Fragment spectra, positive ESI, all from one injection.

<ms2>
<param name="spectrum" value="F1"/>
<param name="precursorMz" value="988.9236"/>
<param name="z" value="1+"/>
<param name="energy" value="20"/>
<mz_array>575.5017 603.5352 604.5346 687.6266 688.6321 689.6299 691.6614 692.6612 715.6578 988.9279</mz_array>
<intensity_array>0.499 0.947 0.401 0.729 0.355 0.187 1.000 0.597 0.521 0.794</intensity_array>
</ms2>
The ion is C63H122NO6+. RT = 11.3 min.
Peak assignments: 575.5017 = C37H67O4+ | 603.5352 = C39H71O4+ | 604.5346 = C38H70NO4+ | 687.6266 = C45H83O4+ | 691.6614 = C45H87O4+ | 715.6578 = C47H87O4+ | 988.9279 = C63H122NO6+ precursor

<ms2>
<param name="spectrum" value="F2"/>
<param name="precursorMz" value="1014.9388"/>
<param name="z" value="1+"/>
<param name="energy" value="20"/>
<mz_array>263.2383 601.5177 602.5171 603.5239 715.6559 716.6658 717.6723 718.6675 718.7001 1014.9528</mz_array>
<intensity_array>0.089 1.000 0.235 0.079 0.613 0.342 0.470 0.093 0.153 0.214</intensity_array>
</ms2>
The ion is C65H124NO6+. RT = 11.3 min.
Peak assignments: 263.2383 = C18H31O+ | 601.5177 = C39H69O4+ | 602.5171 = C38H68NO4+ | 715.6559 = C47H87O4+ | 716.6658 = C47H88O4+• | 717.6723 = C47H89O4+ | 1014.9528 = C65H124NO6+ precursor

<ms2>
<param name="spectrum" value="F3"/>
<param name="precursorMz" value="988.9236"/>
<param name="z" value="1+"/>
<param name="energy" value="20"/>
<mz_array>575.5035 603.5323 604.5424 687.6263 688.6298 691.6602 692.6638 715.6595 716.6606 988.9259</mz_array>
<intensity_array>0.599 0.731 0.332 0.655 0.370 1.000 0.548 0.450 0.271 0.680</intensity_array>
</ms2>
The ion is C63H122NO6+. RT = 11.3 min.
Peak assignments: 575.5035 = C37H67O4+ | 603.5323 = C39H71O4+ | 604.5424 = C39H72O4+• | 687.6263 = C45H83O4+ | 691.6602 = C45H87O4+ | 715.6595 = C47H87O4+ | 716.6606 = C46H86NO4+ | 988.9259 = C63H122NO6+ precursor

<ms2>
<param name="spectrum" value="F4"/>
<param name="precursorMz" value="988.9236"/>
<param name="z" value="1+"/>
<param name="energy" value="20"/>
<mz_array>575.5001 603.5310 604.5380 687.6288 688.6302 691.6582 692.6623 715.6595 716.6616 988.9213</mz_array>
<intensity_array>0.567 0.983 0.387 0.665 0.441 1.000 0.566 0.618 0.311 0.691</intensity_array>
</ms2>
The ion is C63H122NO6+. RT = 11.3 min.
Peak assignments: 575.5001 = C37H67O4+ | 603.5310 = C39H71O4+ | 604.5380 = C39H72O4+• | 687.6288 = C45H83O4+ | 691.6582 = C45H87O4+ | 715.6595 = C47H87O4+ | 988.9213 = C63H122NO6+ precursor

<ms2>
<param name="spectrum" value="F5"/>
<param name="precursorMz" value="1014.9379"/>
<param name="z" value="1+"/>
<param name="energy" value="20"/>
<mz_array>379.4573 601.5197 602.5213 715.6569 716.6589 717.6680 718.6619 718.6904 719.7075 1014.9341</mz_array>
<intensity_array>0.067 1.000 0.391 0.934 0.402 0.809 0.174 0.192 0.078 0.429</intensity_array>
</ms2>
The ion is C65H124NO6+. Class: Glycerolipids. RT = 11.4 min.
Peak assignments: 601.5197 = C39H69O4+ | 715.6569 = C47H87O4+ | 717.6680 = C46H87NO4+• | 1014.9341 = C65H124NO6+ precursor

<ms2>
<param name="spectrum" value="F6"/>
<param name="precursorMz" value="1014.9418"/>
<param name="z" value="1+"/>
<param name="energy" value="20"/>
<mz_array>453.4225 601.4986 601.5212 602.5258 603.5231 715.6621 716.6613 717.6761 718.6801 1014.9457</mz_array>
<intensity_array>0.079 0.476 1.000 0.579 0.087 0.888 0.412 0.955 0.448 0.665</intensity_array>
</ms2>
triacylglycerol; TG 62:3; C65H120O6; [M+NH4]+. Only the total of carbons and double bonds is known. RT = 11.4 min.
Peak assignments: 601.5212 = C39H69O4+ | 602.5258 = C39H70O4+• | 715.6621 = C47H87O4+ | 717.6761 = C47H89O4+ | 1014.9457 = C65H124NO6+ precursor

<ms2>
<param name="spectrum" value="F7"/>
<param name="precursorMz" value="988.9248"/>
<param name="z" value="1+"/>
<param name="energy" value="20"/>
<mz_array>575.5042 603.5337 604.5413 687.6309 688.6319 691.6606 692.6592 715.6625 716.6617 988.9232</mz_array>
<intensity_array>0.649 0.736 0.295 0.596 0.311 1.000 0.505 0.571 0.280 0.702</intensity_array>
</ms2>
The ion is C63H122NO6+. RT = 11.4 min.
Peak assignments: 575.5042 = C37H67O4+ | 603.5337 = C39H71O4+ | 604.5413 = C39H72O4+• | 687.6309 = C45H83O4+ | 688.6319 = C45H84O4+• | 691.6606 = C45H87O4+ | 692.6592 = C44H86NO4+ | 715.6625 = C47H87O4+ | 988.9232 = C63H122NO6+ precursor

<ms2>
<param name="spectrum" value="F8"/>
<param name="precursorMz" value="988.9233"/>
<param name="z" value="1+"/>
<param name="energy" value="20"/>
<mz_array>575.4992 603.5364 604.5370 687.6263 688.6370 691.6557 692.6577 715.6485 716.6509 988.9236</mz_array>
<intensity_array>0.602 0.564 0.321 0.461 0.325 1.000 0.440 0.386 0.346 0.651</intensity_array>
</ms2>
The ion is C63H122NO6+. RT = 11.4 min.
Peak assignments: 575.4992 = C37H67O4+ | 603.5364 = C39H71O4+ | 687.6263 = C45H83O4+ | 688.6370 = C45H84O4+• | 691.6557 = C45H87O4+ | 715.6485 = C46H85NO4+• | 716.6509 = C46H86NO4+ | 988.9236 = C63H122NO6+ precursor

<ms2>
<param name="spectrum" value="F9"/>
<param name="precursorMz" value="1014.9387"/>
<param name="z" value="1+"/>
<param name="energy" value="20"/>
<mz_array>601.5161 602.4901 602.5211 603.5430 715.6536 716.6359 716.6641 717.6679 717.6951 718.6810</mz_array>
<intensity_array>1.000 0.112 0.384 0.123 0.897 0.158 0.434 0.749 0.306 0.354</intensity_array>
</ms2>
The ion is C65H124NO6+. RT = 11.4 min.
Peak assignments: 601.5161 = C39H69O4+ | 602.4901 = C38H66O5+• | 716.6359 = C46H84O5+• | 716.6641 = C47H88O4+• | 717.6679 = C46H87NO4+•

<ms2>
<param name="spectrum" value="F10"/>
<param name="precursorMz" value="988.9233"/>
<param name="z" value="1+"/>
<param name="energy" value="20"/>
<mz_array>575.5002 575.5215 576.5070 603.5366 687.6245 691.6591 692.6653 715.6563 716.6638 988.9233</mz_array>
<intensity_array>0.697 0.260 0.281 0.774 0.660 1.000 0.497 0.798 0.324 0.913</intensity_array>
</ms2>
The ion is C63H122NO6+. RT = 11.4 min.
Peak assignments: 575.5002 = C37H67O4+ | 575.5215 = C34H71O6+ | 576.5070 = C37H68O4+• | 603.5366 = C39H71O4+ | 687.6245 = C45H83O4+ | 691.6591 = C45H87O4+ | 715.6563 = C47H87O4+ | 716.6638 = C47H88O4+• | 988.9233 = C63H122NO6+ precursor

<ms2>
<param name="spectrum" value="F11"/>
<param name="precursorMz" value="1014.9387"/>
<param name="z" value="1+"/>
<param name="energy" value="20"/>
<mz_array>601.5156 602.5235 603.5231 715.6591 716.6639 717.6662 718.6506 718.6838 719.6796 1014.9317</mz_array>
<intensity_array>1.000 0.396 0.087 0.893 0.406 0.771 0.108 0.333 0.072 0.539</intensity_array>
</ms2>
The ion is best explained as C65H124NO6+. RT = 11.4 min.
Peak assignments: 601.5156 = C39H69O4+ | 602.5235 = C39H70O4+• | 715.6591 = C47H87O4+ | 717.6662 = C46H87NO4+• | 718.6506 = C46H86O5+• | 1014.9317 = C65H124NO6+ precursor

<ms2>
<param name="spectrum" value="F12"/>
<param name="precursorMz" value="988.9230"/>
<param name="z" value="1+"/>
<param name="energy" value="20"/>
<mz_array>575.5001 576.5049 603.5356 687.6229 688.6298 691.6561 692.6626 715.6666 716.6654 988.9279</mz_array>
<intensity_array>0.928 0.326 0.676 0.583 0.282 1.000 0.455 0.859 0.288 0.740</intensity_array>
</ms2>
The ion is C63H122NO6+. RT = 11.4 min.
Peak assignments: 575.5001 = C37H67O4+ | 603.5356 = C39H71O4+ | 691.6561 = C45H87O4+ | 716.6654 = C47H88O4+• | 988.9279 = C63H122NO6+ precursor

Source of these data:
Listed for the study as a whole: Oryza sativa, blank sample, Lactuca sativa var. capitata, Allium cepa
Mass spectrometer: Waters Xevo G2 Q-Tof
Run details: tissue: seed; organism: Cucurbita maxima
Title: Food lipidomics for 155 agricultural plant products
